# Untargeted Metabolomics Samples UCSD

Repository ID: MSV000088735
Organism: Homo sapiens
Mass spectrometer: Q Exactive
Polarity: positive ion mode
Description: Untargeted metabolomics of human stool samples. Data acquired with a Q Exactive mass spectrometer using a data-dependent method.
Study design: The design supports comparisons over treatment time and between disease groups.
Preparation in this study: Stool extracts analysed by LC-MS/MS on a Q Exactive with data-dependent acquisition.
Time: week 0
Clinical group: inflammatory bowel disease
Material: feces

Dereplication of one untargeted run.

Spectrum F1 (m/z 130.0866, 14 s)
# Large (40-100%)
84.0445 [C4H6NO+ (C2H6O lost)]
# Medium (10-40%)
84.0808 [C5H10N+ (CH2O2 lost)]
# Small (0-10%)
130.0865 [precursor]	90.0549 [C3H8NO2+ (C3H4 lost)]	85.0477	85.0284	72.0810	56.0500
Identity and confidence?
C6H12NO2+; most likely C6H11NO2 as [M+H]+. No structure assigned.
Structure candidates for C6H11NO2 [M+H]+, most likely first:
- Pipecolic acid, O=C(O)C1CCCCN1 17%
- 2-(prop-1-en-2-ylamino)propanoic acid, C=C(C)NC(C)C(=O)O 7%
- none of these 76%

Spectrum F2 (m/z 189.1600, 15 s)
# Large (40-100%)
130.0865 [C6H12NO2+ (C3H9N lost)]	126.0915 [C7H12NO+ (C2H9NO lost)]	84.0808 [C5H10N+]	72.0810 [C4H10N+]
# Medium (10-40%)
189.1600 [precursor]	74.0603 [C3H8NO+]	60.0812 [C3H10N+]
# Small (0-10%)
130.0501	127.0948	85.0842
Annotation?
Ion formula C9H21N2O2+; adduct and structure open.

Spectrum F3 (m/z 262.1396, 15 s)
# Large (40-100%)
262.1397 [precursor]	147.1129 [C6H15N2O2+]	134.0449 [C4H8NO4+]	130.0865 [C6H12NO2+]	130.0501 [C5H8NO3+]	129.1024 [C6H13N2O+]	118.0863 [C5H12NO2+]	84.0808 [C5H10N+]	84.0444 [C4H6NO+]
# Medium (10-40%)
132.0769 [C4H10N3O2+]
Identity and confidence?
C10H20N3O5+; most likely C10H19N3O5 as [M+H]+. No structure assigned.
Structure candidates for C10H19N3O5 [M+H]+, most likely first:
- Alpha-Aspartyl-lysine, NCCCCC(NC(=O)C(N)CC(=O)O)C(=O)O 7%
- Aspartylysine, NCCCCC(NC(=O)CC(N)C(=O)O)C(=O)O 7%
- H-Lys-Asp-OH, NCCCCC(N)C(=O)NC(CC(=O)O)C(=O)O 4%
- none of these 82%

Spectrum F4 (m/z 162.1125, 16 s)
# Large (40-100%)
162.1125 [precursor]
# Medium (10-40%)
103.0390 [C4H7O3+ (C3H9N lost)]	84.0445 [C4H6NO+ (C3H10O2 lost)]	60.0812 [C3H10N+]
# Small (0-10%)
130.0502	120.0657 [C4H10NO3+ (C3H6 lost)]	116.0707 [C5H10NO2+ (C2H6O lost)]	102.0914 [C5H12NO+ (C2H4O2 lost)]	85.0285 [C4H5O2+ (C3H11NO lost)]	74.0603 [C3H8NO+ (C4H8O2 lost)]
Which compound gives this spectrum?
Ion formula C7H16NO3+; adduct and structure open.

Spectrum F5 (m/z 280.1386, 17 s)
# Large (40-100%)
262.1285 [C11H20NO6+ (H2O lost)]	244.1180 [C11H18NO5+ (2 H2O lost)]	216.1231 [C10H18NO4+ (CH2O2 + H2O lost)]
# Medium (10-40%)
263.1321	234.1336 [C10H20NO5+ (CH2O2 lost)]	198.1130 [C10H16NO3+ (CH6O4 lost)]	130.0865 [C6H12NO2+]	118.0864 [C5H12NO2+]	84.0809 [C5H10N+]	72.0810 [C4H10N+]
Best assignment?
C11H22NO7+; most likely C11H21NO7 as [M+H]+. No structure assigned.
Structure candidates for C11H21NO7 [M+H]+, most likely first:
- CC(C)C(NCC(=O)C(O)C(O)C(O)CO)C(=O)O 14%
- N-(1-Deoxy-1-fructosyl)valine, CC(C)C(NCC1(O)OC(CO)C(O)C1O)C(=O)O 11%
- N-(1-deoxy-fructopyranos-1-yl)-valine betaine, CC(C)C(NCC1(O)OCC(O)C(O)C1O)C(=O)O 9%
- none of these 66%

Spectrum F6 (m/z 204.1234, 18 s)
# Large (40-100%)
130.0501 [C5H8NO3+ (C4H10O lost)]	116.0707 [C5H10NO2+ (C4H8O2 lost)]	85.0285 [C4H5O2+]	84.0809 [C5H10N+]	60.0448 [C2H6NO+]
# Medium (10-40%)
204.1232 [precursor]	170.0449	145.0610	129.1024	72.0810 [C4H10N+]
Annotation?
Ion formula C9H18NO4+; adduct and structure open.

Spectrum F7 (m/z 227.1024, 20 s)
# Large (40-100%)
209.1286	116.0707 [C5H10NO2+]	84.0444 [C4H6NO+]
# Medium (10-40%)
227.1023 [precursor]	181.0972 [C9H13N2O2+ (CH2O2 lost)]	70.0654 [C4H8N+]
# Small (0-10%)
210.1321	209.0923 [C10H13N2O3+ (H2O lost)]	84.0808 [C5H10N+]	83.0604 [C4H7N2+]
Which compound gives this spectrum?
Ion formula C10H15N2O4+; adduct and structure open.

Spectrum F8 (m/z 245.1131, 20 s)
# Large (40-100%)
228.1342	227.1026 [C10H15N2O4+ (H2O lost)]	183.1131 [C9H15N2O2+ (CH2O3 lost)]	116.0707 [C5H10NO2+]	84.0444 [C4H6NO+]	72.0810 [C4H10N+]
# Medium (10-40%)
229.1183	118.0863 [C5H12NO2+]	86.0965 [C5H12N+]	70.0654 [C4H8N+]
Best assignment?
C10H17N2O5+; most likely C10H16N2O5 as [M+H]+. No structure assigned.
Structure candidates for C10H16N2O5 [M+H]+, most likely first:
- Glu-Pro, NC(CCC(=O)O)C(=O)N1CCCC1C(=O)O 10%
- none of these 90%

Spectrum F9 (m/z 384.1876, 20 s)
# Large (40-100%)
156.0768 [C6H10N3O2+]	121.0649 [C8H9O+]	110.0714 [C5H8N3+]
# Medium (10-40%)
230.1024 [C10H16NO5+]	201.1237 [C9H17N2O3+]	157.0972 [C7H13N2O2+]	138.0916 [C8H12NO+]	129.1024 [C6H13N2O+]	86.0965 [C5H12N+]	72.0810 [C4H10N+]
Which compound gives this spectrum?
C16H26N5O6+; most likely C16H25N5O6 as [M+H]+. No structure assigned. Likely class: Polypeptides.

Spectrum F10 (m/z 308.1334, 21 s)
# Large (40-100%)
290.1233 [C12H20NO7+ (H2O lost)]	272.1127 [C12H18NO6+ (2 H2O lost)]	194.0815 [C10H12NO3+]	132.1021 [C6H14NO2+]	86.0965 [C5H12N+]	84.0808 [C5H10N+]
# Medium (10-40%)
212.0921 [C10H14NO4+ (C2H8O4 lost)]	136.0760 [C8H10NO+]	130.0865 [C6H12NO2+]	129.1024
Which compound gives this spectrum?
Ion formula probably C12H22NO8+.

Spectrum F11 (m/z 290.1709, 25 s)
# Large (40-100%)
226.1185 [C10H16N3O3+ (C2H8O2 lost)]	157.1336 [C8H17N2O+]	145.0609 [C5H9N2O3+]	118.0863 [C5H12NO2+]	86.0965 [C5H12N+]	72.0810 [C4H10N+]
# Medium (10-40%)
185.1287 [C9H17N2O2+]	173.0558 [C6H9N2O4+]	129.1024 [C6H13N2O+]	127.0504 [C5H7N2O2+]
Annotation?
C12H24N3O5+; most likely C12H23N3O5 as [M+H]+. No structure assigned.

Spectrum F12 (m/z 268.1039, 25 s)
# Large (40-100%)
152.0569 [C5H6N5O+]
# Medium (10-40%)
182.0815	165.0548	137.0461 [C5H5N4O+]	136.0760 [C8H10NO+]	110.0714 [C5H8N3+]	86.0965	60.0448 [C2H6NO+]
# Small (0-10%)
252.1231	121.0650
Best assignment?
C10H14N5O4+; most likely C10H13N5O4 as [M+H]+. No structure assigned.
Structure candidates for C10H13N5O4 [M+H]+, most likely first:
- 2'-Deoxyguanosine, N=c1nc(O)c2ncn(C3CC(O)C(CO)O3)c2[nH]1 21%
- Nc1nc2nn(C3CC(O)C(CO)O3)cc2c(=O)[nH]1 6%
- O=c1[nH]c(NC2CC(O)C(CO)O2)nc2nc[nH]c12 5%
- none of these 68%

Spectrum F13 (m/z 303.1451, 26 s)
# Large (40-100%)
184.0430	110.0714 [C5H8N3+]
# Medium (10-40%)
303.1450 [precursor]	159.0765 [C6H11N2O3+]	138.0553 [C7H8NO2+]
# Small (0-10%)
285.1345 [C15H17N4O2+ (H2O lost)]	156.0768 [C6H10N3O2+]	153.0786	111.0747	72.0810 [C4H10N+]
Identity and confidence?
C15H19N4O3+; most likely C15H18N4O3 as [M+H]+. No structure assigned. Likely class: Carboxylic acids and derivatives.
Structure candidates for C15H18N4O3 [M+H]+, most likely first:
- Histidinyl-Phenylalanine, NC(Cc1cnc[nH]1)C(=O)NC(Cc1ccccc1)C(=O)O 23%
- none of these 77%

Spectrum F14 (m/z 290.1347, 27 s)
# Large (40-100%)
226.1186 [C10H16N3O3+ (CH2O2 + H2O lost)]	118.0864 [C5H12NO2+]	72.0810 [C4H10N+]
# Medium (10-40%)
175.1079 [C7H15N2O3+]	173.0559 [C6H9N2O4+]	145.0610 [C5H9N2O3+]	129.1024 [C6H13N2O+]	127.0504 [C5H7N2O2+]	86.0965 [C5H12N+]	70.0290 [C3H4NO+]
Best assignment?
C11H20N3O6+; most likely C11H19N3O6 as [M+H]+. No structure assigned.
Structure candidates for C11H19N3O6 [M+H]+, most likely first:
- Asp-Gly-Val, CC(C)C(NC(=O)CNC(=O)C(N)CC(=O)O)C(=O)O 43%
- none of these 57%

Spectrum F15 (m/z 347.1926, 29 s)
# Large (40-100%)
187.1444 [C9H19N2O2+]	129.1024 [C6H13N2O+]	86.0965 [C5H12N+]	74.0603 [C3H8NO+]	72.0810 [C4H10N+]
# Medium (10-40%)
203.1030 [C8H15N2O4+]	191.1028 [C7H15N2O4+]	118.0864 [C5H12NO2+]	84.0809 [C5H10N+]	70.0654 [C4H8N+]
What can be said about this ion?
C14H27N4O6+; most likely C14H26N4O6 as [M+H]+. No structure assigned.

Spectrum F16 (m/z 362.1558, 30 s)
# Large (40-100%)
103.1231 [C5H15N2+]	86.0965 [C5H12N+]
# Medium (10-40%)
245.0769 [C9H13N2O6+]	217.0819 [C8H13N2O5+]	201.1238 [C9H17N2O3+]	181.0609 [C8H9N2O3+]	147.0767 [C5H11N2O3+]	120.0657 [C4H10NO3+]	102.0550 [C4H8NO2+]	72.0810 [C4H10N+]
What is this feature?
C14H24N3O8+; most likely C14H23N3O8 as [M+H]+. No structure assigned.

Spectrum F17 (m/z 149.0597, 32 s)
# Large (40-100%)
107.0492 [C7H7O+ (C2H2O lost)]	103.0543 [C8H7+ (CH2O2 lost)]	84.0445	79.0544 [C6H7+ (C3H2O2 lost)]
# Medium (10-40%)
133.0320	131.0493 [C9H7O+ (H2O lost)]	130.0501	104.0529	102.0550	56.0499
Best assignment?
C9H9O2+; most likely C9H8O2 as [M+H]+. No structure assigned.

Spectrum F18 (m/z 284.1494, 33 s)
# Large (40-100%)
266.1386 [C14H20NO4+ (H2O lost)]	121.0650 [C8H9O+]
# Medium (10-40%)
267.1421	146.0813 [C6H12NO3+]
# Small (0-10%)
284.1489 [precursor]	150.0914	122.0682	70.0654
Identity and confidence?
C14H22NO5+; most likely C14H21NO5 as [M+H]+. No structure assigned.

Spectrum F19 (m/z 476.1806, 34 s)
# Large (40-100%)
230.1135 [C9H16N3O4+]	70.0654 [C4H8N+]
# Medium (10-40%)
213.0871 [C9H13N2O4+]	171.0765 [C7H11N2O3+]	133.0610 [C4H9N2O3+]
# Small (0-10%)
231.1174	219.0797	86.0964	71.0687	56.0499
What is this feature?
Ion formula C18H30N5O8S+; adduct and structure open.

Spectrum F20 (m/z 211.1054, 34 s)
# Large (40-100%)
211.1055 [precursor]	98.0213 [C2H5NNaO2+]
# Medium (10-40%)
70.0654 [C4H8N+]
# Small (0-10%)
195.1228	133.0861 [C6H13O3+ (C2H3N2Na lost)]	121.0649 [C8H9O+ (H7N2NaO2 lost)]	116.0707 [C5H10NO2+ (C3H6NNaO lost)]	110.0238 [C5H4NO2+]	89.0597 [C4H9O2+]	69.0701 [C5H9+]
Best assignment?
C8H16N2NaO3+; most likely C8H16N2O3 as [M+Na]+. No structure assigned.
